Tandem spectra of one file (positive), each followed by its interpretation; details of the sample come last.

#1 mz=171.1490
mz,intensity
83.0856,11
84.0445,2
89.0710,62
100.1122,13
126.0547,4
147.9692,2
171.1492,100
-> Likely formula C9H18N2O ([M+H]+, ion C9H19N2O+). Confidence 0.97. It comes off at 394 s.
Peak formulas, by exact mass: 83.0856: C6H11+ loss of C3H8N2O; 89.0710: C3H9N2O+ loss of C6H10; 100.1122: C6H14N+ loss of C3H5NO; 171.1492: C9H19N2O+ (precursor)
Structure candidates for C9H18N2O [M+H]+, most likely first: 24% 1-Cyclohexyl-3-ethylurea, CCNC(=O)NC1CCCCC1; 7% 2-amino-N-cyclohexylpropanamide, CC(N)C(=O)NC1CCCCC1; 69% something else

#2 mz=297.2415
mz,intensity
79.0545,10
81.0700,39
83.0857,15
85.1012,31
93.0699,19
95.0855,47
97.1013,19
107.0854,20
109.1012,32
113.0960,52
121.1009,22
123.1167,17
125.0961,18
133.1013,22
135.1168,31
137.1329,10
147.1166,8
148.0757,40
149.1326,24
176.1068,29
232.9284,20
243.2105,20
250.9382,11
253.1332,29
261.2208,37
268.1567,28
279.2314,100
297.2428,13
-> The ion is C18H33O3+. Confidence 1.00. It comes off at 276 s.
Peak formulas, by exact mass: 79.0545: C6H7+; 81.0700: C6H9+; 83.0857: C6H11+; 85.1012: C6H13+; 93.0699: C7H9+; 95.0855: C7H11+; 97.1013: C7H13+; 107.0854: C8H11+ loss of C10H22O3; 109.1012: C8H13+ loss of C10H20O3; 113.0960: C7H13O+ loss of C11H20O2; 121.1009: C9H13+ loss of C9H20O3; 123.1167: C9H15+ loss of C9H18O3; 125.0961: C8H13O+ loss of C10H20O2; 133.1013: C10H13+ loss of C8H20O3; 135.1168: C10H15+ loss of C8H18O3; 137.1329: C10H17+ loss of C8H16O3; 147.1166: C11H15+ loss of C7H18O3; 149.1326: C11H17+ loss of C7H16O3; 243.2105: C18H27+ loss of 3 H2O; 261.2208: C18H29O+ loss of 2 H2O; 279.2314: C18H31O2+ loss of H2O; 297.2428: C18H33O3+ (precursor)

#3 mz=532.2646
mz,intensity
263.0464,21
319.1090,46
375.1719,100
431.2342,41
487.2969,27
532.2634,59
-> No confident match or formula. It comes off at 367 s.

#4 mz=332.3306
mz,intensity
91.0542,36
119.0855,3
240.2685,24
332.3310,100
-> [M]+ of C23H42N: Benzyl-dimethyl-tetradecylammonium, CCCCCCCCCCCCCC[N+](C)(C)Cc1ccccc1, or an isomer much like it. Confidence 0.99. It comes off at 334 s.
Peak formulas, by exact mass: 91.0542: C7H7+; 119.0855: C9H11+; 240.2685: C16H34N+ loss of C7H8; 332.3310: C23H42N+ (precursor)
Structure candidates for C23H42N [M]+, most likely first: 99% Benzyl-dimethyl-tetradecylammonium, CCCCCCCCCCCCCC[N+](C)(C)Cc1ccccc1; 1% something else

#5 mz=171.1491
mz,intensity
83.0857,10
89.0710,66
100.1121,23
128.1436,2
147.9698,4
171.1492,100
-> Likely formula C9H18N2O ([M+H]+, ion C9H19N2O+). Confidence 0.98. It comes off at 423 s.
Peak formulas, by exact mass: 83.0857: C6H11+ loss of C3H8N2O; 89.0710: C3H9N2O+ loss of C6H10; 100.1121: C6H14N+ loss of C3H5NO; 171.1492: C9H19N2O+ (precursor)
Structure candidates for C9H18N2O [M+H]+, most likely first: 24% 1-Cyclohexyl-3-ethylurea, CCNC(=O)NC1CCCCC1; 7% 2-amino-N-cyclohexylpropanamide, CC(N)C(=O)NC1CCCCC1; 69% something else

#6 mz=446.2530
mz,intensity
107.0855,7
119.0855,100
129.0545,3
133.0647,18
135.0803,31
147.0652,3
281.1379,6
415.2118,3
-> Likely formula C25H32O6 ([M+NH4]+, ion C25H36NO6+). Confidence 0.90. It comes off at 277 s.
Peak formulas, by exact mass: 107.0855: C8H11+; 119.0855: C9H11+; 133.0647: C9H9O+; 135.0803: C9H11O+; 281.1379: C15H21O5+ loss of C10H15NO
Structure candidates for C25H32O6 [M+NH4]+, most likely first: 13% Cc1ccc(C2OC(C(O)CO)C3OC(c4ccc(C)c(C)c4)OC(C)C3O2)cc1C; 9% Cc1ccc(C2OC3COC(c4ccc(C(C)C)cc4)OC3C(C(O)CO)O2)cc1C; 5% Cc1ccc(C2OCC3OC(c4ccc(C(C)C)cc4)OC(C(O)CO)C3O2)cc1C; 73% something else

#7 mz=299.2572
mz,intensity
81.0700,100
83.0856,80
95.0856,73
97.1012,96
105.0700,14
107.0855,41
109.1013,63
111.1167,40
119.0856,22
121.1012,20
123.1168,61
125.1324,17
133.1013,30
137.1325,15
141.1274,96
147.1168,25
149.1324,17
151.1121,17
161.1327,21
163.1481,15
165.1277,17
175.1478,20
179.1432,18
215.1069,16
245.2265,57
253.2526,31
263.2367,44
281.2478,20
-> The ion is C18H35O3+. Confidence 1.00. It comes off at 348 s.
Peak formulas, by exact mass: 81.0700: C6H9+; 83.0856: C6H11+; 95.0856: C7H11+; 97.1012: C7H13+; 105.0700: C8H9+ loss of C10H26O3; 107.0855: C8H11+ loss of C10H24O3; 109.1013: C8H13+ loss of C10H22O3; 111.1167: C8H15+ loss of C10H20O3; 119.0856: C9H11+ loss of C9H24O3; 121.1012: C9H13+ loss of C9H22O3; 123.1168: C9H15+ loss of C9H20O3; 125.1324: C9H17+ loss of C9H18O3; 133.1013: C10H13+ loss of C8H22O3; 137.1325: C10H17+ loss of C8H18O3; 141.1274: C9H17O+ loss of C9H18O2; 147.1168: C11H15+ loss of C7H20O3; 149.1324: C11H17+ loss of C7H18O3; 151.1121: C10H15O+ loss of C8H20O2; 161.1327: C12H17+ loss of C6H18O3; 163.1481: C12H19+ loss of C6H16O3; 245.2265: C18H29+ loss of 3 H2O; 253.2526: C17H33O+ loss of CH2O2; 263.2367: C18H31O+ loss of 2 H2O; 281.2478: C18H33O2+ loss of H2O

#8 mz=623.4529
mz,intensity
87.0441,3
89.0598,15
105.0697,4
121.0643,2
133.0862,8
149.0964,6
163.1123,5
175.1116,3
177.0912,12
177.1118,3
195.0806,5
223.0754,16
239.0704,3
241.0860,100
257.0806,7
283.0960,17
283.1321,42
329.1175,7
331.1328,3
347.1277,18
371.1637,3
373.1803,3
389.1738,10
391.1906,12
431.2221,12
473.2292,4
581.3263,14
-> Unknown. It comes off at 398 s.

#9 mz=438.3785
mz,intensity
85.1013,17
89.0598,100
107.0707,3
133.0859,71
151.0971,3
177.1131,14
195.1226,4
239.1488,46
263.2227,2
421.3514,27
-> Likely formula C23H48O6 ([M+NH4]+, ion C23H52NO6+). Confidence 0.98. It comes off at 368 s.
Peak formulas, by exact mass: 85.1013: C6H13+; 239.1488: C10H23O6+ loss of C13H29N; 421.3514: C23H49O6+ loss of NH3
Structure candidates for C23H48O6 [M+NH4]+, most likely first: 30% 2-[2-[2-[2-(2-tridecoxyethoxy)ethoxy]ethoxy]ethoxy]ethanol, CCCCCCCCCCCCCOCCOCCOCCOCCOCCO; 70% something else

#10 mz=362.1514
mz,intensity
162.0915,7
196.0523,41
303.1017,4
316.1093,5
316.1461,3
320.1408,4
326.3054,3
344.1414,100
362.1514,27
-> Likely formula C20H24ClNO3 ([M+H]+, ion C20H25ClNO3+). Confidence 0.95. It comes off at 326 s.
Peak formulas, by exact mass: 162.0915: C10H12NO+; 196.0523: C10H11ClNO+ loss of C10H14O2; 316.1093: C18H19ClNO2+ loss of C2H6O; 320.1408: C18H23ClNO2+ loss of C2H2O; 344.1414: C20H23ClNO2+ loss of H2O; 362.1514: C20H25ClNO3+ (precursor)

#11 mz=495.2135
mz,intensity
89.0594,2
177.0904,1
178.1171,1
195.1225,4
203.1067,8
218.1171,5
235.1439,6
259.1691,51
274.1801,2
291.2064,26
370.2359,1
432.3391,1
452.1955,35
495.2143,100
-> Not annotated. It comes off at 336 s.

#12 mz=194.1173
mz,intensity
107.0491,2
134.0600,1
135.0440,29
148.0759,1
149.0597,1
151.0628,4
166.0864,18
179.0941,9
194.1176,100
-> The ion is C11H16NO2+. Confidence 1.00. It comes off at 261 s.
Peak formulas, by exact mass: 107.0491: C7H7O+ loss of C4H9NO; 135.0440: C8H7O2+ loss of C3H9N; 151.0628: C8H9NO2+•; 166.0864: C9H12NO2+ loss of C2H4; 179.0941: C10H13NO2+•; 194.1176: C11H16NO2+ (precursor)
Structure candidates, most likely first: 24% Ethyl 4-(dimethylamino)benzoate, CCOC(=O)c1ccc(N(C)C)cc1 as [M+H]+; 7% 2-ethoxy-4-[1-hydroxy-2-(methylamino)ethyl]phenol, CCOc1cc(C(O)CNC)ccc1O as [M+H-H2O]+; 69% something else

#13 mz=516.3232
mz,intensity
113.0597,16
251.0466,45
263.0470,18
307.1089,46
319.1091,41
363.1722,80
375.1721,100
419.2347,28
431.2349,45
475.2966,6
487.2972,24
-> The ion is C30H47NO4P+. This ion alone may not settle the call. Confidence 0.92. It comes off at 375 s.
Peak formulas, by exact mass: 251.0466: C12H12O4P+; 263.0470: C13H12O4P+; 307.1089: C16H20O4P+; 319.1091: C17H20O4P+ loss of C13H27N; 363.1722: C20H28O4P+ loss of C10H19N; 375.1721: C21H28O4P+ loss of C9H19N; 419.2347: C24H36O4P+ loss of C6H11N; 431.2349: C25H36O4P+ loss of C5H11N; 475.2966: C28H44O4P+ loss of C2H3N; 487.2972: C29H44O4P+ loss of CH3N

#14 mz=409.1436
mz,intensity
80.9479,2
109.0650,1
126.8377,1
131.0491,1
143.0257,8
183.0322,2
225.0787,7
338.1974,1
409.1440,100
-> Unassigned. It comes off at 253 s.

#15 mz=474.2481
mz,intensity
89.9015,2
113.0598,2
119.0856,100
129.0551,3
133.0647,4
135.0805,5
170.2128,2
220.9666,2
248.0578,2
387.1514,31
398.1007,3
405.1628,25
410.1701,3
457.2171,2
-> No annotation. It comes off at 301 s.

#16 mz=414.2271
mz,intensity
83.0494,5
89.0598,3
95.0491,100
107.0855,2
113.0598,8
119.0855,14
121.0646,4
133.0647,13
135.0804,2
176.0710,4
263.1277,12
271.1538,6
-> The ion is C24H32NO5+. Confidence 0.95. It comes off at 330 s.
Peak formulas, by exact mass: 83.0494: C5H7O+; 95.0491: C6H7O+; 113.0598: C6H9O2+; 119.0855: C9H11+; 133.0647: C9H9O+; 176.0710: C10H10NO2+; 263.1277: C15H19O4+ loss of C9H13NO; 271.1538: C14H23O5+ loss of C10H9N

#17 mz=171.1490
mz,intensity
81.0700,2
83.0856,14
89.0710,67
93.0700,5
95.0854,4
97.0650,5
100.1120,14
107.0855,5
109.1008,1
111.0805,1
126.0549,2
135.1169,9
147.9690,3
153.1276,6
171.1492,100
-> Likely formula C9H18N2O ([M+H]+, ion C9H19N2O+). Confidence 0.94. It comes off at 409 s.
Peak formulas, by exact mass: 83.0856: C6H11+ loss of C3H8N2O; 89.0710: C3H9N2O+ loss of C6H10; 93.0700: C7H9+ loss of C2H10N2O; 95.0854: C7H11+ loss of C2H8N2O; 97.0650: C6H9O+ loss of C3H10N2; 100.1120: C6H14N+ loss of C3H5NO; 107.0855: C8H11+ loss of CH8N2O; 171.1492: C9H19N2O+ (precursor)
Structure candidates for C9H18N2O [M+H]+, most likely first: 23% 1-Cyclohexyl-3-ethylurea, CCNC(=O)NC1CCCCC1; 7% 2-amino-N-cyclohexylpropanamide, CC(N)C(=O)NC1CCCCC1; 70% something else

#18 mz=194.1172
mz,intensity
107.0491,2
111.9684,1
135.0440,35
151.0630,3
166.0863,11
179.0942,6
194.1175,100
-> The ion is C11H16NO2+. Confidence 1.00. It comes off at 267 s.
Peak formulas, by exact mass: 107.0491: C7H7O+ loss of C4H9NO; 135.0440: C8H7O2+ loss of C3H9N; 166.0863: C9H12NO2+ loss of C2H4; 179.0942: C10H13NO2+•; 194.1175: C11H16NO2+ (precursor)
Structure candidates, most likely first: 24% Ethyl 4-(dimethylamino)benzoate, CCOC(=O)c1ccc(N(C)C)cc1 as [M+H]+; 7% 2-ethoxy-4-[1-hydroxy-2-(methylamino)ethyl]phenol, CCOc1cc(C(O)CNC)ccc1O as [M+H-H2O]+; 69% something else

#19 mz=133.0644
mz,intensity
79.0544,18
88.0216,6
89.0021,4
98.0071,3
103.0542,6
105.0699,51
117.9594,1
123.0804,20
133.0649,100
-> The ion is C9H9O+. Likely class: Benzene and substituted derivatives. Confidence 1.00. It comes off at 278 s.
Peak formulas, by exact mass: 79.0544: C6H7+ loss of C3H2O; 103.0542: C8H7+ loss of CH2O; 105.0699: C8H9+ loss of CO; 133.0649: C9H9O+ (precursor)

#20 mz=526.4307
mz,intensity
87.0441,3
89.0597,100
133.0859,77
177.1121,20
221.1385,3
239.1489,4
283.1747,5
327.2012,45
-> Likely formula C27H56O8 ([M+NH4]+, ion C27H60NO8+). Confidence 0.99. It comes off at 359 s.
Peak formulas, by exact mass: 239.1489: C10H23O6+; 283.1747: C12H27O7+; 327.2012: C14H31O8+ loss of C13H29N
Structure candidates for C27H56O8 [M+NH4]+, most likely first: 19% CCCCCCCCCCCCCOCCOCCOCCOCCOCCOCCOCCO; 10% CCCCCCCCCCCC(C)OCCOCCOCCOCCOCCOCCOCCO (in silico); 71% something else

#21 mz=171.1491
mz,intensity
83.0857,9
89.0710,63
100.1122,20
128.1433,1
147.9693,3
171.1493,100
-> Likely formula C9H18N2O ([M+H]+, ion C9H19N2O+). Confidence 0.98. It comes off at 416 s.
Peak formulas, by exact mass: 83.0857: C6H11+ loss of C3H8N2O; 89.0710: C3H9N2O+ loss of C6H10; 100.1122: C6H14N+ loss of C3H5NO; 171.1493: C9H19N2O+ (precursor)
Structure candidates for C9H18N2O [M+H]+, most likely first: 24% 1-Cyclohexyl-3-ethylurea, CCNC(=O)NC1CCCCC1; 7% 2-amino-N-cyclohexylpropanamide, CC(N)C(=O)NC1CCCCC1; 69% something else

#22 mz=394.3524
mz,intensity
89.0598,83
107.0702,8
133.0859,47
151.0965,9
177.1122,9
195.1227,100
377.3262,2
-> Likely formula C21H44O5 ([M+NH4]+, ion C21H48NO5+). Confidence 0.98. It comes off at 362 s.
Peak formulas, by exact mass: 107.0702: C4H11O3+; 151.0965: C6H15O4+; 195.1227: C8H19O5+ loss of C13H29N
Structure candidates for C21H44O5 [M+NH4]+, most likely first: 13% 2-[2-[2-(2-tridecoxyethoxy)ethoxy]ethoxy]ethanol, CCCCCCCCCCCCCOCCOCCOCCOCCO; 6% 2-[2-[2-(2-tridecan-7-yloxyethoxy)ethoxy]ethoxy]ethanol, CCCCCCC(CCCCCC)OCCOCCOCCOCCO; 4% CCCCCCCCCCCC(C)OCCOCCOCCOCCO (in silico); 77% something else

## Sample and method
Source: Homo sapiens
Mass spectrometer: Q Exactive
Method: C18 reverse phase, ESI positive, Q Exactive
Extract: methanol-water (1:1)
Material: tooth powder
Clinical group: no disease reported
Title: phase2 1000 teeth
Tags: Teeth, Stains
